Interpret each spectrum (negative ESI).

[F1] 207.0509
115.126 = 0.028 / 116.986 = 0.118 / 131.025 = 0.050 / 133.072 = 0.041 / 135.065 = 0.025 /
161.046 = 1.000 "C6H9O5- (CH2O2 lost)" / 163.169 = 0.047 / 165.110 = 0.023 / 174.998 = 0.138 / 178.924 = 0.039 /
188.885 = 0.063
-> Composition C7H11O7-; not identified further. Estimated probability 0.97. Eluted at 17.7 min. CE 35.

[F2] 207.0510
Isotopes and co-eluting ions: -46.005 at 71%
116.867 = 0.044 / 118.980 = 0.040 / 120.943 = 0.032 / 161.045 = 1.000 "C6H9O5- (CH2O2 lost)" / 163.017 = 0.105 /
175.114 = 0.028 / 178.964 = 0.022 / 189.065 = 0.050
-> Composition C7H11O7-; not identified further. Estimated probability 0.93. Eluted at 24.2 min. CE 35.

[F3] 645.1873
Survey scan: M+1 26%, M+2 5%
381.115 = 0.026 / 435.144 = 0.034 / 453.197 = 0.141 / 513.153 = 0.431 / 567.226 = 0.263 "C32H32F3NO5-•" /
585.163 = 1.000 "C30H29F2NO7S-•" / 603.304 = 0.079 / 613.221 = 0.032
-> Level 4: C32H33F3N2O7S | [M-H]-. Eluted at 25.6 min. CE 35.

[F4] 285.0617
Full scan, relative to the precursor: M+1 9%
108.007 = 0.026 / 109.058 = 0.059 "C3H7F2N2-" / 150.958 = 0.037 / 151.967 = 0.236 / 153.059 = 1.000 "C5H11ClFN2-" /
163.062 = 0.027 / 164.974 = 0.056 / 179.088 = 0.023 / 225.080 = 0.030 / 241.130 = 0.020
-> Formula only (level 4): C10H14ClF3N2O2, [M-H]-. Eluted at 35.6 min. CE 35.

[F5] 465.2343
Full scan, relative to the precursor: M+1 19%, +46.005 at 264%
161.032 = 0.089 / 303.220 = 0.026 / 333.265 = 1.000 "C18H37O5-" / 375.237 = 0.054 "C19H35O7- (C2H2O4 lost)" / 405.219 = 0.025 /
447.218 = 0.022
-> Composition C21H37O11-; not identified further. This ion alone may not settle the call. Estimated probability 0.93. Eluted at 39.0 min. CE 35.

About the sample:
Listed for the study as a whole: Petroselinum crispum, blank sample
Instrument: LTQ-FT (Thermo Fisher Scientific)
This injection: cultivar: Paramount; tissue: shoot; organism: Petroselinum crispum; treatment: greenhouse grown, 15N labeled
Dataset: LC-MS analysis of parsley
Repository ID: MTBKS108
